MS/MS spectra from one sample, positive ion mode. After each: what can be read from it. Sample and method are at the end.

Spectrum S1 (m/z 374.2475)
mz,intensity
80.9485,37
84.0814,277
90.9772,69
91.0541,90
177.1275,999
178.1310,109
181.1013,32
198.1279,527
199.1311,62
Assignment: Best ion formula, uncertain: C26H32NO+. (p = 0.50). It comes off at 357 s.
Peak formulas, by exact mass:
198.1279: C14H16N+
177.1275: C12H17O+
91.0541: C7H7+
84.0814: C5H10N+

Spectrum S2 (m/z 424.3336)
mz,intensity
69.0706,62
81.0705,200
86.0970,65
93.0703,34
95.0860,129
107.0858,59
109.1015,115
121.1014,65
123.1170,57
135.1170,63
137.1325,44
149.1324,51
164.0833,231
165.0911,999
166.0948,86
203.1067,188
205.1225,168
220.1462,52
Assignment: The ion is best explained as C29H44O2+. It comes off at 418 s.
Peak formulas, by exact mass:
205.1225: C13H17O2+
203.1067: C13H15O2+
165.0911: C10H13O2+
164.0833: C10H12O2+•
149.1324: C11H17+
137.1325: C10H17+
135.1170: C10H15+
121.1014: C9H13+
109.1015: C8H13+
107.0858: C8H11+
95.0860: C7H11+
81.0705: C6H9+
69.0706: C5H9+

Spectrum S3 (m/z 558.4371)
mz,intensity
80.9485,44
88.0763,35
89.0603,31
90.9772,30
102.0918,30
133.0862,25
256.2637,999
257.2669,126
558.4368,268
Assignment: Formula only (level 4): C31H59NO7, [M+H]+. It comes off at 355 s.
Peak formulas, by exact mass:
558.4368: C31H60NO7+ (precursor)
256.2637: C16H34NO+

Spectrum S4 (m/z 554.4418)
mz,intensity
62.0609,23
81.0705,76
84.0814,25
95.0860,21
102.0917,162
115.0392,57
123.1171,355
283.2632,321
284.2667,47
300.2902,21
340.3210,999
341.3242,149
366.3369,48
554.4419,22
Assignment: Ion formula C32H60NO6+; adduct and structure open. Likely class: Fatty Acyls. (p = 0.96). It comes off at 417 s.
Peak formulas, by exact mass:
554.4419: C32H60NO6+ (precursor)
366.3369: C23H44NO2+
340.3210: C21H42NO2+
283.2632: C18H35O2+
115.0392: C5H7O3+
102.0917: C5H12NO+
81.0705: C6H9+

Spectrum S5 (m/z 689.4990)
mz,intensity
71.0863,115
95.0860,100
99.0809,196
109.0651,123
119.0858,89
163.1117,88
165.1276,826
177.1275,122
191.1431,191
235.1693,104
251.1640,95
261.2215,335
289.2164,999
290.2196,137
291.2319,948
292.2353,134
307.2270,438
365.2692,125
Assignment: Ion formula C41H69O8+; adduct and structure open. Likely class: Fatty Acyls. (p = 0.95). It comes off at 382 s.
Peak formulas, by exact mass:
365.2692: C22H37O4+
307.2270: C19H31O3+
291.2319: C19H31O2+
289.2164: C19H29O2+
261.2215: C18H29O+
251.1640: C15H23O3+
235.1693: C15H23O2+
191.1431: C13H19O+
177.1275: C12H17O+
165.1276: C11H17O+
163.1117: C11H15O+
119.0858: C9H11+
109.0651: C7H9O+
99.0809: C6H11O+
95.0860: C7H11+
71.0863: C5H11+

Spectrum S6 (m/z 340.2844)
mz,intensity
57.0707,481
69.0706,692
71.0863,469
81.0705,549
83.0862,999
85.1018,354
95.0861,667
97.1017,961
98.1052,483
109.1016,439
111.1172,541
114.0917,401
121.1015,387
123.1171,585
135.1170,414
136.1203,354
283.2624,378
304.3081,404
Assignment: Ion formula C20H38NO3+; adduct and structure open. (p = 0.99). It comes off at 357 s.
Peak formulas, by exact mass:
135.1170: C10H15+
121.1015: C9H13+
111.1172: C8H15+
109.1016: C8H13+
97.1017: C7H13+
95.0861: C7H11+
85.1018: C6H13+
83.0862: C6H11+
81.0705: C6H9+
71.0863: C5H11+
69.0706: C5H9+
57.0707: C4H9+

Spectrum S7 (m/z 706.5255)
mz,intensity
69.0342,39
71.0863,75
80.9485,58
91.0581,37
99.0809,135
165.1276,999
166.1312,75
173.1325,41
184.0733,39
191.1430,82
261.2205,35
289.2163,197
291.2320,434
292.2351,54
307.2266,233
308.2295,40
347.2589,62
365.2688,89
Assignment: C41H72NO8+; most likely C41H68O8 as [M+NH4]+. No structure assigned. Likely class: Fatty Acyls. (p = 0.95). It comes off at 382 s.
Peak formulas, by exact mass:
365.2688: C22H37O4+
347.2589: C22H35O3+
307.2266: C19H31O3+
291.2320: C19H31O2+
289.2163: C19H29O2+
191.1430: C13H19O+
173.1325: C13H17+
165.1276: C11H17O+
99.0809: C6H11O+
71.0863: C5H11+

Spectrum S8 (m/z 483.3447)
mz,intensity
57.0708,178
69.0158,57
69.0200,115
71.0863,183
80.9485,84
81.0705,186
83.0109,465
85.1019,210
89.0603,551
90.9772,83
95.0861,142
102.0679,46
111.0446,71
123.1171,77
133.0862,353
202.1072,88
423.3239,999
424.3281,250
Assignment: C29H48NaO4+; most likely C29H48O4 as [M+Na]+. No structure assigned. (p = 0.92). It comes off at 380 s.
Peak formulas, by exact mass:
423.3239: C27H44NaO2+
111.0446: C6H7O2+
95.0861: C7H11+
85.1019: C6H13+
83.0109: C2H4NaO2+
81.0705: C6H9+
71.0863: C5H11+
57.0708: C4H9+

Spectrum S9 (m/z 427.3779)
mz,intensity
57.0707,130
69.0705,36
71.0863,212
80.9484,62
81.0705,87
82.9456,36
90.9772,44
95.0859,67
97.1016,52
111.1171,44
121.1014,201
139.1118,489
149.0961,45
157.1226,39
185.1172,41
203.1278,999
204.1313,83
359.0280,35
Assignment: C26H51O4+; most likely C26H50O4 as [M+H]+. No structure assigned. Likely class: Fatty Acyls. (p = 0.95). It comes off at 411 s.
Ranked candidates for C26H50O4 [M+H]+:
bis (2ethylhexyl) sebacate, CCCCC(CC)COC(=O)CCCCCCCCC(=O)OCC(CC)CCCC 0.11
Dioctyl sebacate, CCCCCCCCOC(=O)CCCCCCCCC(=O)OCCCCCCCC 0.08
other 0.81
Peak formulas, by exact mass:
203.1278: C10H19O4+
185.1172: C10H17O3+
149.0961: C10H13O+
139.1118: C9H15O+
121.1014: C9H13+
111.1171: C8H15+
97.1016: C7H13+
95.0859: C7H11+
81.0705: C6H9+
71.0863: C5H11+
57.0707: C4H9+

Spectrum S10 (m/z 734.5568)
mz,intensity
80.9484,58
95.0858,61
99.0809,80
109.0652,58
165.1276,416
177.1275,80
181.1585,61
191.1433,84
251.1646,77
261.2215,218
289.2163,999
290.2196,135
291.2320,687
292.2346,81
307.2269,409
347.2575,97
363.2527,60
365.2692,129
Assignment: C43H76NO8+; most likely C43H72O8 as [M+NH4]+. No structure assigned. Likely class: Fatty Acyls. (p = 0.97). It comes off at 383 s.
Ranked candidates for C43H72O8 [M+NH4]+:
CCCCCc1cc(C)c(CCCCCCCCC(=O)OCC(CO)OC(=O)CCCCCCCCCCc2oc(CCCCCO)cc2C)o1 (in silico) 0.07
CCCCCc1cc(C)c(CCCCCCCCC(=O)OC(CO)COC(=O)CCCCCCCCCCc2oc(CCCCCO)cc2C)o1 (in silico) 0.06
other 0.87
Peak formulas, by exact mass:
365.2692: C22H37O4+
307.2269: C19H31O3+
291.2320: C19H31O2+
289.2163: C19H29O2+
261.2215: C18H29O+
251.1646: C15H23O3+
191.1433: C13H19O+
181.1585: C12H21O+
177.1275: C12H17O+
165.1276: C11H17O+
109.0652: C7H9O+
99.0809: C6H11O+
95.0858: C7H11+

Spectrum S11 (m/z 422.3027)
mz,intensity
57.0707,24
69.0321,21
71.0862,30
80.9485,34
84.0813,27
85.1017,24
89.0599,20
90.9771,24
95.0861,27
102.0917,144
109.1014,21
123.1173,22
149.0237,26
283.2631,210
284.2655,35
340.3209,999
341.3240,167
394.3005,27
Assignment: Ion formula C23H45KNO3+; adduct and structure open. Another ion of the same compound would help confirm this. (p = 0.92). It comes off at 408 s.
Peak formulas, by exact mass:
340.3209: C21H42NO2+
283.2631: C18H35O2+
102.0917: C5H12NO+

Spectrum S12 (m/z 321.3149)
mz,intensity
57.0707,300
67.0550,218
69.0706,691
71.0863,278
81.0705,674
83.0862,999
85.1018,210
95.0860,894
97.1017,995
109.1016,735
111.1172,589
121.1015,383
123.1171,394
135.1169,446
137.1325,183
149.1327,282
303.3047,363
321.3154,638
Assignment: Ion formula C22H41O+; adduct and structure open. (p = 1.00). It comes off at 363 s.
Peak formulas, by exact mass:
321.3154: C22H41O+ (precursor)
303.3047: C22H39+
149.1327: C11H17+
137.1325: C10H17+
135.1169: C10H15+
121.1015: C9H13+
111.1172: C8H15+
109.1016: C8H13+
97.1017: C7H13+
95.0860: C7H11+
85.1018: C6H13+
83.0862: C6H11+
81.0705: C6H9+
71.0863: C5H11+
69.0706: C5H9+
67.0550: C5H7+
57.0707: C4H9+

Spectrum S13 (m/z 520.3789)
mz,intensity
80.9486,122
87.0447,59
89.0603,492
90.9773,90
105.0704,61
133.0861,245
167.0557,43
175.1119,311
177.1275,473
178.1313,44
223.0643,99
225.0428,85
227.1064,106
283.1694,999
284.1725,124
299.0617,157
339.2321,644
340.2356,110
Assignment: C34H50NO3+; most likely C34H46O3 as [M+NH4]+. No structure assigned. Likely class: Benzene and substituted derivatives. (p = 0.96). It comes off at 372 s.
Ranked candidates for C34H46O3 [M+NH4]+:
Cc1cc(O)c(C(C)(C)C)cc1C(c1cc(C(C)(C)C)c(O)cc1C)c1cc(C(C)(C)C)c(O)cc1C 0.30
Cc1cc(C(C)(C)C)cc(Cc2cc(C(C)(C)C)cc(Cc3cc(C(C)(C)C)cc(C)c3O)c2O)c1O 0.12
Cc1cc(C(C)(C)C)cc(C(c2cc(C(C)(C)C)cc(C)c2O)c2cc(C(C)(C)C)cc(C)c2O)c1O 0.05
Cc1cc(C(c2cc(C)cc(C(C)(C)C)c2O)c2cc(C)cc(C(C)(C)C)c2O)c(O)c(C(C)(C)C)c1 0.05
other 0.48
Peak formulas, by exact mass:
339.2321: C23H31O2+
283.1694: C19H23O2+
227.1064: C15H15O2+
177.1275: C12H17O+
175.1119: C12H15O+
105.0704: C8H9+
87.0447: C4H7O2+

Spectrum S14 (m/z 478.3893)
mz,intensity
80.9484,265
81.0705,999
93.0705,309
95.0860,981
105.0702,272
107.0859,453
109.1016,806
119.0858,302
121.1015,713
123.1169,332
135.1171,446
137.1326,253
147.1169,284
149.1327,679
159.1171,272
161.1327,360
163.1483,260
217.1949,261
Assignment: C29H52NO4+; most likely C29H48O4 as [M+NH4]+. No structure assigned. (p = 0.98). It comes off at 378 s.
Peak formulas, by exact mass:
217.1949: C16H25+
163.1483: C12H19+
161.1327: C12H17+
159.1171: C12H15+
149.1327: C11H17+
147.1169: C11H15+
137.1326: C10H17+
135.1171: C10H15+
121.1015: C9H13+
119.0858: C9H11+
109.1016: C8H13+
107.0859: C8H11+
105.0702: C8H9+
95.0860: C7H11+
93.0705: C7H9+
81.0705: C6H9+

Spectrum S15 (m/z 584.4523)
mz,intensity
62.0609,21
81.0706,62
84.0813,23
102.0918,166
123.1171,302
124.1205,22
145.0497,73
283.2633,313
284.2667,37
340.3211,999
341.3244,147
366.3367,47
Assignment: C33H62NO7+; most likely C33H61NO7 as [M+H]+. No structure assigned. Likely class: Fatty Acyls. (p = 0.93). It comes off at 379 s.
Ranked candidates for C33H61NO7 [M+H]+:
CCCCCCCCCCCCCCCC(=O)OCCN1C(C)(C)CC(OC(=O)CCC(=O)OCCO)CC1(C)C (in silico) 0.19
other 0.81
Peak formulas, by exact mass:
366.3367: C23H44NO2+
340.3211: C21H42NO2+
283.2633: C18H35O2+
145.0497: C6H9O4+
102.0918: C5H12NO+
81.0706: C6H9+

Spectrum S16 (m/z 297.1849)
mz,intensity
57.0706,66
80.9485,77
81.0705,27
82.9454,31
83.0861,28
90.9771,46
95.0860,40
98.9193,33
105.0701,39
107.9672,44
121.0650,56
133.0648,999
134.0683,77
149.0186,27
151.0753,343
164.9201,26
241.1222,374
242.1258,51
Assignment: Ion formula C20H25O2+; adduct and structure open. (p = 0.98). It comes off at 409 s.
Peak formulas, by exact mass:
241.1222: C16H17O2+
151.0753: C9H11O2+
133.0648: C9H9O+
121.0650: C8H9O+
57.0706: C4H9+

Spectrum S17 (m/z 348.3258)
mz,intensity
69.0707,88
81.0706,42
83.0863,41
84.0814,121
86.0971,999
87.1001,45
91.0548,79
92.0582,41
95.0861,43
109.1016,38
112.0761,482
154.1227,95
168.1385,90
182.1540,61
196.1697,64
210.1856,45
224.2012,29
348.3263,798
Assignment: Ion formula C23H42NO+; adduct and structure open. Likely class: Piperidines. (p = 1.00). It comes off at 367 s.
Peak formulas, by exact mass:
348.3263: C23H42NO+ (precursor)
210.1856: C13H24NO+
196.1697: C12H22NO+
182.1540: C11H20NO+
168.1385: C10H18NO+
154.1227: C9H16NO+
112.0761: C6H10NO+
95.0861: C7H11+
91.0548: C7H7+
86.0971: C5H12N+
84.0814: C5H10N+
83.0863: C6H11+
81.0706: C6H9+
69.0707: C5H9+

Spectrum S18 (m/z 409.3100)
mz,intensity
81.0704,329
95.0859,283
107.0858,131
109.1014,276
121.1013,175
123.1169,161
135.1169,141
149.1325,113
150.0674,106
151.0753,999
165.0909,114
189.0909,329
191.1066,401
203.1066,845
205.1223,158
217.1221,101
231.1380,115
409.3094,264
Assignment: Ion formula C28H41O2+; adduct and structure open. Likely class: Prenol lipids. (p = 0.99). It comes off at 404 s.
Ranked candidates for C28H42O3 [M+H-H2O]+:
13'-Hydroxy-gamma-tocotrienol, CC(=CCCC(C)=CCCC(C)=CCCC1(C)CCc2cc(O)c(C)c(C)c2O1)CO 0.12
other 0.88
Peak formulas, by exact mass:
409.3094: C28H41O2+ (precursor)
231.1380: C15H19O2+
217.1221: C14H17O2+
205.1223: C13H17O2+
203.1066: C13H15O2+
191.1066: C12H15O2+
189.0909: C12H13O2+
165.0909: C10H13O2+
151.0753: C9H11O2+
150.0674: C9H10O2+•
149.1325: C11H17+
135.1169: C10H15+
121.1013: C9H13+
109.1014: C8H13+
107.0858: C8H11+
95.0859: C7H11+
81.0704: C6H9+

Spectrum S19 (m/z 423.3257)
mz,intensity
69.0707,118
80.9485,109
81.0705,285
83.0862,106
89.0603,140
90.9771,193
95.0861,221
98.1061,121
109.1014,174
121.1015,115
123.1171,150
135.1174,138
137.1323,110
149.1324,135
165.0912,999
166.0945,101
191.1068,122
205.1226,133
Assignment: Ion formula C29H43O2+; adduct and structure open. Likely class: Prenol lipids. (p = 1.00). It comes off at 364 s.
Ranked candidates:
Vatiquinone, CC(C)=CCCC(C)=CCCC(C)=CCCC(C)(O)CCC1=C(C)C(=O)C(C)=C(C)C1=O as [M+H-H2O]+ 0.30
CC(C)=CCCC(C)=CC=CC(C)=CCCC1(C)CCc2c(C)c(O)c(C)c(C)c2O1 as [M+H]+ 0.10
other 0.60
Peak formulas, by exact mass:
205.1226: C13H17O2+
191.1068: C12H15O2+
165.0912: C10H13O2+
149.1324: C11H17+
137.1323: C10H17+
135.1174: C10H15+
121.1015: C9H13+
109.1014: C8H13+
95.0861: C7H11+
83.0862: C6H11+
81.0705: C6H9+
69.0707: C5H9+

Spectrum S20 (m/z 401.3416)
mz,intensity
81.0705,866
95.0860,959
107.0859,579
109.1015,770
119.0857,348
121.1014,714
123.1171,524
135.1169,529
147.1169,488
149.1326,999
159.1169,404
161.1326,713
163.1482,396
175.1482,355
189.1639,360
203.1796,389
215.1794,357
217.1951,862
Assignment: Ion formula C27H45O2+; adduct and structure open. Likely class: Steroids and steroid derivatives. (p = 1.00). It comes off at 378 s.
Peak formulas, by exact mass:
217.1951: C16H25+
215.1794: C16H23+
203.1796: C15H23+
189.1639: C14H21+
175.1482: C13H19+
163.1482: C12H19+
161.1326: C12H17+
159.1169: C12H15+
149.1326: C11H17+
147.1169: C11H15+
135.1169: C10H15+
121.1014: C9H13+
119.0857: C9H11+
109.1015: C8H13+
107.0859: C8H11+
95.0860: C7H11+
81.0705: C6H9+

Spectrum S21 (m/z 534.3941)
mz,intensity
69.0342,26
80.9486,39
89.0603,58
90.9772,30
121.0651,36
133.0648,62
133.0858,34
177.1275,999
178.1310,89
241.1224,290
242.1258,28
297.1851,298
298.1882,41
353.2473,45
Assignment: C35H52NO3+; most likely C35H48O3 as [M+NH4]+. No structure assigned. Likely class: Benzene and substituted derivatives. (p = 0.93). It comes off at 359 s.
Ranked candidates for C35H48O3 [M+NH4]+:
COc1c(Cc2cc(C)cc(C(C)(C)C)c2O)cc(C(C)(C)C)cc1Cc1cc(C)cc(C(C)(C)C)c1O 0.15
other 0.85
Peak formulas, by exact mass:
297.1851: C20H25O2+
241.1224: C16H17O2+
177.1275: C12H17O+
133.0648: C9H9O+

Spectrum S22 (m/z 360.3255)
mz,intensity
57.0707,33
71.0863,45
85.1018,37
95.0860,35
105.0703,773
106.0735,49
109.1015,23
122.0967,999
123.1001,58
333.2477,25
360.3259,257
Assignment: C24H42NO+; most likely C24H41NO as [M+H]+. No structure assigned. Likely class: Fatty Acyls. (p = 0.98). It comes off at 371 s.
Ranked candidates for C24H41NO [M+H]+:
C16 0 N-Acyl 2-phenylethylamine, CCCCCCCCCCCCCCCC(=O)NCCc1ccccc1 0.30
other 0.70
Peak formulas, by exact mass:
360.3259: C24H42NO+ (precursor)
122.0967: C8H12N+
105.0703: C8H9+
71.0863: C5H11+

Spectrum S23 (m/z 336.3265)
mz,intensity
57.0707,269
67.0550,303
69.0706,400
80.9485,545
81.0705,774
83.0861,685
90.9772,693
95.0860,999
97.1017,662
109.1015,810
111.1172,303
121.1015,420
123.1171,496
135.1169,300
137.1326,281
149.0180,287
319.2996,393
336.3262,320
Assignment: Best ion formula, uncertain: C22H42NO+. (p = 0.72). It comes off at 419 s.
Peak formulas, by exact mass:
336.3262: C22H42NO+ (precursor)
319.2996: C22H39O+
137.1326: C10H17+
135.1169: C10H15+
121.1015: C9H13+
111.1172: C8H15+
109.1015: C8H13+
97.1017: C7H13+
95.0860: C7H11+
83.0861: C6H11+
81.0705: C6H9+
69.0706: C5H9+
67.0550: C5H7+
57.0707: C4H9+

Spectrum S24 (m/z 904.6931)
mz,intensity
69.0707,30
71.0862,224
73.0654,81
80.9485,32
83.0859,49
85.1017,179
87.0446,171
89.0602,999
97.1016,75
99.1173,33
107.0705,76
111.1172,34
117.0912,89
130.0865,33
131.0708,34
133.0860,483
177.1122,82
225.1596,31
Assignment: C46H98NO15+; most likely C46H94O15 as [M+NH4]+. No structure assigned. Likely class: Organooxygen compounds. (p = 0.94). It comes off at 397 s.
Ranked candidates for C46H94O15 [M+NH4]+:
CCCCCCCCCCCCCCCCCCOCCOCCOCCOCCOCCOCCOCCOCCOCCOCCOCCOCCOCCOCCO 0.49
other 0.51
Peak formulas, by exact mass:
177.1122: C8H17O4+
133.0860: C6H13O3+
117.0912: C6H13O2+
107.0705: C4H11O3+
97.1016: C7H13+
89.0602: C4H9O2+
87.0446: C4H7O2+
85.1017: C6H13+
83.0859: C6H11+
73.0654: C4H9O+
71.0862: C5H11+

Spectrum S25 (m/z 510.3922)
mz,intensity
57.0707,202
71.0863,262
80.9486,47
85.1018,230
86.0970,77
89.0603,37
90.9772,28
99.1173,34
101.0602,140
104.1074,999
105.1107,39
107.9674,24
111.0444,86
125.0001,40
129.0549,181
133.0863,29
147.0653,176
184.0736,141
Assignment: C26H56NO6P, [M+H]+: LPC O-18:0 or an isomer (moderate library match). (ether lysophosphatidylcholine). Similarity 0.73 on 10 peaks. It comes off at 350 s.
Peak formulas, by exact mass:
184.0736: C5H15NO4P+
125.0001: C2H6O4P+
104.1074: C5H14NO+
86.0970: C5H12N+
85.1018: C6H13+
71.0863: C5H11+
57.0707: C4H9+

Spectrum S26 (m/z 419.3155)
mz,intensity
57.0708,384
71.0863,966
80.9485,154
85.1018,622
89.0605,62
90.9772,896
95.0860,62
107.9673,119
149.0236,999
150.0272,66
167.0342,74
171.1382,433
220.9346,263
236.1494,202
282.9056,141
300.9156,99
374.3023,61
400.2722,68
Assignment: C26H43O4+; most likely C26H42O4 as [M+H]+. No structure assigned. Likely class: Benzene and substituted derivatives. (p = 0.98). It comes off at 359 s.
Ranked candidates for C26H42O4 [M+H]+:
Maxacalcitol, C=C1C(=CC=C2CCCC3(C)C2CCC3C(C)OCCC(C)(C)O)CC(O)CC1O 0.38
Diisononyl phthalate, CC(C)CCCCCCOC(=O)c1ccccc1C(=O)OCCCCCCC(C)C 0.07
bis(4,5-dimethylheptyl) benzene-1,2-dicarboxylate, CCC(C)C(C)CCCOC(=O)c1ccccc1C(=O)OCCCC(C)C(C)CC 0.06
Octyl decyl phthalate, CCCCCCCCCCOC(=O)c1ccccc1C(=O)OCCCCCCCC 0.05
bis(4,5,5-trimethylhexyl) benzene-1,2-dicarboxylate, CC(CCCOC(=O)c1ccccc1C(=O)OCCCC(C)C(C)(C)C)C(C)(C)C 0.04
other 0.40
Peak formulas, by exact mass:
171.1382: C10H19O2+
167.0342: C8H7O4+
149.0236: C8H5O3+
95.0860: C7H11+
85.1018: C6H13+
71.0863: C5H11+
57.0708: C4H9+

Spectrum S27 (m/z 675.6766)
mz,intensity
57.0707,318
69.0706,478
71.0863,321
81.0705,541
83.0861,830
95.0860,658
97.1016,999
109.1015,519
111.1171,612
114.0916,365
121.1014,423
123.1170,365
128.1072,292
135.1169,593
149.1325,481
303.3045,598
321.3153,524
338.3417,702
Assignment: Ion formula C44H87N2O2+; adduct and structure open. Likely class: Fatty Acyls. (p = 0.99). It comes off at 415 s.
Peak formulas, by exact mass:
338.3417: C22H44NO+
321.3153: C22H41O+
149.1325: C11H17+
135.1169: C10H15+
128.1072: C7H14NO+
121.1014: C9H13+
114.0916: C6H12NO+
111.1171: C8H15+
109.1015: C8H13+
97.1016: C7H13+
95.0860: C7H11+
83.0861: C6H11+
81.0705: C6H9+
71.0863: C5H11+
69.0706: C5H9+
57.0707: C4H9+

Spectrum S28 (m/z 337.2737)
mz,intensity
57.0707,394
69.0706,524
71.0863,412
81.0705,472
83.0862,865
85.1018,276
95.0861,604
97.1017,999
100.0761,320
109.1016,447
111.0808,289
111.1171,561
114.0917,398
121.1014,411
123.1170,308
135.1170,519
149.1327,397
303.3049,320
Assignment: Ion formula C21H37O3+; adduct and structure open. (p = 0.95). It comes off at 382 s.
Peak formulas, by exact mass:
149.1327: C11H17+
135.1170: C10H15+
121.1014: C9H13+
111.1171: C8H15+
111.0808: C7H11O+
109.1016: C8H13+
97.1017: C7H13+
95.0861: C7H11+
85.1018: C6H13+
83.0862: C6H11+
81.0705: C6H9+
71.0863: C5H11+
69.0706: C5H9+
57.0707: C4H9+

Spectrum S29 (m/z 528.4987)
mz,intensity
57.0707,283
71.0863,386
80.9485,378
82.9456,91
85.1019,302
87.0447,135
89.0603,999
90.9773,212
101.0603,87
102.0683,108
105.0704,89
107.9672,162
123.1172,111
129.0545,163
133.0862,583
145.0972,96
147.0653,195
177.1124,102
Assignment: Ion formula C32H66NO4+; adduct and structure open. Another ion of the same compound would help confirm this. (p = 0.94). It comes off at 365 s.
Peak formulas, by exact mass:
147.0653: C6H11O4+
129.0545: C6H9O3+
105.0704: C8H9+
101.0603: C5H9O2+
87.0447: C4H7O2+
85.1019: C6H13+
71.0863: C5H11+
57.0707: C4H9+

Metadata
Source: Mus musculus
Instrument: Q Exactive Plus
Treatment: acetamiprid
Material: cells
Strain: Neuro-2a
Title: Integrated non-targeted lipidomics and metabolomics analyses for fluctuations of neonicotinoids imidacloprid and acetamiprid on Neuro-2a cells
